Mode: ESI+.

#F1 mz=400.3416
57.0705: 2.5
60.0813: 11.4 "C3H10N+"
85.0286: 100.0 "C4H5O2+"
89.0599: 2.0
121.0648: 1.8
144.1021: 2.9
163.0757: 2.0
197.0081: 3.9
341.2692: 5.8 "C20H37O4+ (loss of C3H9N)"
400.3432: 42.8 "C23H46NO4+ precursor"
Interpretation: The ion is C23H46NO4+. Class: Fatty Acyls. Elutes at 5.7 min.

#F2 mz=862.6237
59.0497: 19.5 "C3H7O+"
82.9306: 5.7
252.2677: 8.2
263.8906: 6.3
264.2687: 100.0 "C18H34N+"
381.7633: 6.6
520.5067: 14.9
540.2383: 6.3
763.2165: 6.7
788.2377: 7.1
Interpretation: Ion C46H88NO13+, likely [M+H]+ of C46H87NO13; structure open. Elutes at 7.6 min.

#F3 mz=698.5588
78.0875: 5.7
130.0181: 5.7
130.1735: 6.0
252.2687: 20.6 "C17H34N+"
264.2691: 100.0 "C18H34N+"
282.2799: 6.5 "C18H36NO+"
311.9012: 6.5
461.4455: 5.8
473.1511: 6.4
518.4926: 12.2 "C34H64NO2+"
Interpretation: Head-group and chain ions give hexosylceramide: HexCer 18:1;O2/16:1, C40H75NO8, [M+H]+. Double-bond positions are not determined. Elutes at 7.7 min.

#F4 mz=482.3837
81.0702: 7.5 "C6H9+"
82.0654: 9.5 "C5H8N+"
94.0652: 9.8 "C6H8N+"
124.0759: 12.2 "C7H10NO+"
136.0757: 10.0 "C8H10NO+"
142.0864: 57.1 "C7H12NO2+"
154.0864: 100.0 "C8H12NO2+"
172.0970: 11.3 "C8H14NO3+"
464.3734: 6.1 "C28H50NO4+ (loss of H2O)"
482.3882: 5.3 "C28H52NO5+ precursor"
Interpretation: Tentative composition C28H52NO5+. This ion alone may not settle the call. Elutes at 6.3 min.

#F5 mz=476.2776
67.0547: 26.5 "C5H7+"
81.0702: 27.9 "C6H9+"
93.0700: 27.0 "C7H9+"
95.0856: 33.1 "C7H11+"
107.0857: 26.8 "C8H11+"
109.1014: 20.2 "C8H13+"
129.0549: 28.7 "C6H9O3+"
149.0599: 21.9 "C9H9O2+"
163.0752: 26.4 "C10H11O2+"
335.2585: 100.0 "C21H35O3+"
Interpretation: lysophosphatidylethanolamine; LPE 18:3; C23H42NO7P; [M+H]+. Elutes at 4.9 min.

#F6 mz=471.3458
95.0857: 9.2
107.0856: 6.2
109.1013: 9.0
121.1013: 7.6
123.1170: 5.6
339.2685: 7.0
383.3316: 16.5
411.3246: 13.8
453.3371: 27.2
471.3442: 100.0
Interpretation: Unknown. Elutes at 6.5 min.

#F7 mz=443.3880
95.0857: 72.2 "C7H11+"
107.0860: 58.8 "C8H11+"
119.0865: 66.6 "C9H11+"
121.1012: 100.0 "C9H13+"
123.1168: 51.2 "C9H15+"
130.9316: 49.3
189.1640: 74.2 "C14H21+"
191.1794: 66.1 "C14H23+"
245.2256: 49.5
443.3882: 55.9 "C30H51O2+ precursor"
Interpretation: The ion is C30H51O2+. Elutes at 7.5 min.
Possible structures for C30H50O2 [M+H]+ (probability): 26% 3-epi-glochidiol, C=C(C)C1CCC2(C)CCC3(C)C(CCC4C5(C)C(O)CC(O)C(C)(C)C5CCC43C)C12; 16% Betulin, C=C(C)C1CCC2(CO)CCC3(C)C(CCC4C5(C)CCC(O)C(C)(C)C5CCC43C)C12; 10% Uvaol, CC1CCC2(CO)CCC3(C)C(=CCC4C5(C)CCC(O)C(C)(C)C5CCC43C)C2C1C; 7% Serratenediol, CC12CCC3C(C)(C)C(O)CCC3(C)C1CCC1C(=CCC3C(C)(C)C(O)CCC13C)C2; 6% 16alpha-hydroxy-beta-amyrin, CC1(C)CCC2(C)C(O)CC3(C)C(=CCC4C5(C)CCC(O)C(C)(C)C5CCC43C)C2C1; 35% other

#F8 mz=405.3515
81.0701: 13.2 "C6H9+"
95.0856: 30.1 "C7H11+"
107.0856: 11.5 "C8H11+"
109.1012: 22.0 "C8H13+"
121.1012: 15.2 "C9H13+"
123.1170: 15.5 "C9H15+"
135.1171: 10.8 "C10H15+"
159.1168: 16.1 "C12H15+"
201.1646: 15.8 "C15H21+"
405.3529: 100.0 "C30H45+ precursor"
Interpretation: The ion is C30H45+. Elutes at 7.3 min.
Possible structures for C30H48O2 [M+H-2H2O]+ (probability): 11% Ganodermadiol, CC(=CCCC(C)C1CCC2(C)C3=CCC4C(C)(CCC(O)C4(C)C)C3=CCC12C)CO; 89% other

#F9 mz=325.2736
57.0704: 34.7 "C4H9+"
67.0547: 29.0 "C5H7+"
69.0702: 56.4 "C5H9+"
81.0701: 63.5 "C6H9+"
83.0857: 43.3 "C6H11+"
95.0855: 64.0 "C7H11+"
97.1013: 28.9 "C7H13+"
109.1013: 27.2 "C8H13+"
121.1013: 31.6 "C9H13+"
325.2740: 100.0 "C20H37O3+ precursor"
Interpretation: The ion is C20H37O3+. Elutes at 5.1 min.

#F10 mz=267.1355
57.0704: 10.0 "C4H9+"
71.0858: 18.0 "C5H11+"
81.0699: 12.5 "C6H9+"
85.1013: 9.5 "C6H13+"
95.0856: 15.5 "C7H11+"
98.9843: 67.7 "H4O4P+"
136.9999: 100.0 "C3H6O4P+"
155.0106: 14.5 "C3H8O5P+"
197.0118: 10.4
211.0734: 12.2 "C7H16O5P+ (loss of C4H8)"
Interpretation: Ion C11H24O5P+, likely [M+H]+ of C11H23O5P; structure open. Elutes at 5.2 min.

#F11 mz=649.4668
89.0600: 5.8
179.1058: 5.1
195.0993: 10.9 "C9H16NaO3+"
207.0991: 30.2 "C10H16NaO3+"
221.1157: 9.3 "C11H18NaO3+"
281.1363: 100.0 "C13H22NaO5+"
319.2237: 8.3 "C18H32NaO3+"
335.2147: 5.9
351.2158: 11.9
353.2297: 8.4 "C18H34NaO5+"
Interpretation: Ion C36H66NaO8+, likely [M+Na]+ of C36H66O8; structure open. Elutes at 6.5 min.
Possible structures for C36H66O8 [M+Na]+ (probability): 10% CCCCCC=CCC(O)C(O)CCCCCCCC(=O)OOOC(=O)CCCCCCCC=CCC(O)CCCCCC (in silico); 90% other

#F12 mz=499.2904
95.0494: 4.8 "C6H7O+"
139.0389: 8.9 "C7H7O3+"
149.0599: 23.7 "C9H9O2+"
150.0632: 14.0
165.0184: 23.2 "C8H5O4+"
167.0340: 9.8 "C8H7O4+"
183.0289: 23.9 "C8H7O5+"
211.0238: 19.9 "C9H7O6+"
239.0188: 5.9 "C10H7O7+"
257.0295: 100.0 "C10H9O8+"
Interpretation: Precursor ion composition C26H43O9+; no structure assigned. Elutes at 6.9 min.

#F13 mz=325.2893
81.0701: 100.0 "C6H9+"
95.0856: 52.7 "C7H11+"
107.0854: 11.5 "C8H11+"
109.1013: 18.1 "C8H13+"
121.1013: 15.0 "C9H13+"
135.1166: 10.6 "C10H15+"
187.1483: 9.8 "C14H19+"
229.1953: 9.8 "C17H25+ (loss of C7H12)"
245.2267: 53.7 "C18H29+ (loss of C6H8)"
269.2257: 9.6 "C20H29+ (loss of C4H8)"
Interpretation: Precursor ion composition C24H37+; no structure assigned. Elutes at 6.3 min.

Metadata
Sample origin: Homo sapiens
Acquired on: Q Exactive
Study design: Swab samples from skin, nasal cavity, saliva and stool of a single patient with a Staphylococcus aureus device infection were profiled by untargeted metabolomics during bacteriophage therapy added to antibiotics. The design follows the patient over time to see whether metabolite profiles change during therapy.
Time: day 15
Clinical group: Staphylococcus aureus device infection
Method: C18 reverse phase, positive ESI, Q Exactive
Treatment: bacteriophage therapy with antibiotics
Extract: methanol-water (4:1)
Material: saliva swab
Dataset: Bacteriophage
Keywords: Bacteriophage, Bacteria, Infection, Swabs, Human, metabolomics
